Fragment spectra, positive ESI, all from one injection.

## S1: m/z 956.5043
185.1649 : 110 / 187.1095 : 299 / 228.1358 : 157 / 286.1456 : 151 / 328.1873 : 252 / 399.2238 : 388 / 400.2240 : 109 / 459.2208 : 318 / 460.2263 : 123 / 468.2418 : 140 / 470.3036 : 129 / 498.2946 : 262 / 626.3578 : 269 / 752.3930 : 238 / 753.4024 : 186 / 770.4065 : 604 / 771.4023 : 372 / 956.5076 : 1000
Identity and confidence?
Unassigned. tR 174 s.

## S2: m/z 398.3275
85.0299 : 1000 <C4H5O2+> / 97.0948 : 51 / 115.9600 : 143 / 116.9721 : 56 / 133.9672 : 57 / 144.1022 : 182 <C7H14NO2+> / 237.2195 : 55 / 311.2964 : 72 <C20H39O2+ (C3H5NO2 lost)> / 379.3150 : 83 / 398.3283 : 677 <C23H44NO4+ (precursor)>
Which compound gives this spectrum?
Likely formula C23H44NO4 ([M]+, ion C23H44NO4+). Estimated probability 0.95. tR 380 s.

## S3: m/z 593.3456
219.0639 : 88 <C10H12NaO4+> / 339.2239 : 56 / 343.1711 : 55 <C22H24NaO2+> / 397.2729 : 318 <C24H38NaO3+ (C10H12O4 lost)> / 398.2723 : 81 / 593.3485 : 1000 <C34H50NaO7+ (precursor)>
Best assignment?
Likely formula C34H50O7 ([M+Na]+, ion C34H50NaO7+). Estimated probability 0.93. tR 431 s.

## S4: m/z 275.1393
115.0566 : 59 / 117.0685 : 57 / 118.0663 : 210 <C8H8N+ (C7H11NO3 lost)> / 120.0798 : 55 / 130.0664 : 316 <C9H8N+ (C6H11NO3 lost)> / 132.0828 : 259 / 142.0666 : 214 <C10H8N+ (C5H11NO3 lost)> / 144.0812 : 218 <C10H10N+ (C5H9NO3 lost)> / 146.0607 : 989 <C9H8NO+ (C6H11NO2 lost)> / 147.0677 : 75 / 159.0919 : 682 <C10H11N2+ (C5H8O3 lost)> / 160.0967 : 69 / 163.9706 : 62 / 170.0623 : 313 / 181.9818 : 111 / 188.0720 : 1000 <C11H10NO2+ (C4H9NO lost)>
Identity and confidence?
Likely formula C15H18N2O3 ([M+H]+, ion C15H19N2O3+). Class: Carboxylic acids and derivatives. Estimated probability 0.99. tR 237 s.
Possible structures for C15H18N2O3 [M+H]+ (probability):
- C4:0 N-Acyl Tryptophan, CCCC(=O)NC(Cc1c[nH]c2ccccc12)C(=O)O (in silico) (0.07)
- 3-(1H-indol-3-yl)-2-(2-methylpropanamido)propanoic acid, CC(C)C(=O)NC(Cc1c[nH]c2ccccc12)C(=O)O (0.05)
- something else (0.88)

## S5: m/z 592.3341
70.0673 : 158 / 86.0975 : 95 <C5H12N+> / 120.0812 : 80 <C8H10N+> / 147.1157 : 74 / 157.0978 : 196 <C7H13N2O2+> / 185.0962 : 238 <C11H11N3+•> / 187.1490 : 74 <C14H19+> / 195.0804 : 84 / 199.1816 : 163 <C11H23N2O+> / 213.1251 : 73 <C10H17N2O3+> / 227.1762 : 281 <C12H23N2O2+> / 230.1215 : 70 / 254.1509 : 70 <C12H20N3O3+> / 261.1579 : 80 <C10H21N4O4+> / 279.1350 : 1000 <C14H19N2O4+> / 280.1308 : 139 <C13H18N3O4+> / 358.1468 : 71 / 366.1677 : 237 <C17H24N3O6+>
Annotation?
Likely formula C29H45N5O8 ([M+H]+, ion C29H46N5O8+). Class: Polypeptides. Estimated probability 0.92. tR 193 s.
Possible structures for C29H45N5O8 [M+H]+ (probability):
- CCC(C)C(N)C(=O)NC(C(=O)NC(CO)C(=O)N1CCCC1C(=O)NC(Cc1ccc(O)cc1)C(=O)O)C(C)CC (in silico) (0.05)
- CC(C)CC(N)C(=O)NC(CC(C)C)C(=O)NC(CO)C(=O)N1CCCC1C(=O)NC(Cc1ccc(O)cc1)C(=O)O (in silico) (0.04)
- CCC(C)C(NC(=O)C(N)CC(C)C)C(=O)NC(CO)C(=O)N1CCCC1C(=O)NC(Cc1ccc(O)cc1)C(=O)O (in silico) (0.03)
- something else (0.88)

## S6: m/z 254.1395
79.0550 : 51 <C6H7+ (C7H13NO4 lost)> / 103.0563 : 78 / 105.0711 : 1000 <C8H9+ (C5H11NO4 lost)> / 106.0741 : 104 / 120.0815 : 64 <C8H10N+ (C5H10O4 lost)> / 150.0909 : 56 / 176.1105 : 51 / 218.1205 : 63 / 236.1298 : 354 <C13H18NO3+ (H2O lost)>
Identity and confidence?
Likely formula C13H19NO4 ([M+H]+, ion C13H20NO4+). Class: Benzene and substituted derivatives. Estimated probability 0.95. tR 50 s.

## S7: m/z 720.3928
70.0666 : 106 <C4H8N+> / 157.0975 : 116 <C7H13N2O2+> / 171.1180 : 104 <C13H15+> / 173.1302 : 100 <C8H17N2O2+> / 185.0934 : 183 <C8H13N2O3+> / 201.1238 : 132 <C9H17N2O3+> / 258.1437 : 548 <C6H20N5O6+> / 262.1204 : 162 <C13H16N3O3+> / 263.1400 : 1000 <C14H19N2O3+> / 264.1407 : 159 / 270.1539 : 101 / 343.2304 : 166 / 350.1720 : 498 / 351.1735 : 117 / 371.2274 : 134 / 430.2642 : 109 / 458.2596 : 242 / 720.3951 : 164 <C34H54N7O10+ (precursor)>
Identity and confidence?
Likely formula C34H53N7O10 ([M+H]+, ion C34H54N7O10+). Estimated probability 0.93. tR 228 s.

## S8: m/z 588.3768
120.0830 : 94 / 169.1361 : 49 / 204.0932 : 54 / 215.1407 : 263 <C10H19N2O3+> / 216.1421 : 85 / 261.1581 : 74 <C10H21N4O4+> / 341.1601 : 61 / 343.1662 : 1000 / 344.1719 : 191 / 466.2336 : 69 / 467.2449 : 61 / 559.0222 : 44
Identity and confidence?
Likely formula C31H49N5O6 ([M+H]+, ion C31H50N5O6+). Estimated probability 0.93. tR 250 s.
Possible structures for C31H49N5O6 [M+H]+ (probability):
- CCC(C)C(NC(=O)C(N)Cc1ccccc1)C(=O)NC(C(=O)N1CCCC1C(=O)NC(C(=O)O)C(C)C)C(C)CC (in silico) (0.07)
- CC(C)CC(NC(=O)C(N)Cc1ccccc1)C(=O)NC(CC(C)C)C(=O)N1CCCC1C(=O)NC(C(=O)O)C(C)C (in silico) (0.05)
- something else (0.88)

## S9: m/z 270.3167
95.0882 : 60 / 97.9933 : 47 / 156.1770 : 56 / 158.1917 : 298 <C10H24N+ (C8H16 lost)> / 265.1338 : 56 / 270.3166 : 1000 <C18H40N+ (precursor)>
Identity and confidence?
The ion is C18H40N+. Class: Organonitrogen compounds. Estimated probability 0.99. tR 364 s.

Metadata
Organism: Acinonyx jubatus
Instrument: maXis
Study design: Fecal metabolomics of captive cheetahs, some with cheetah liver necrosis syndrome, during a diet change, plus diet and environmental samples.
Data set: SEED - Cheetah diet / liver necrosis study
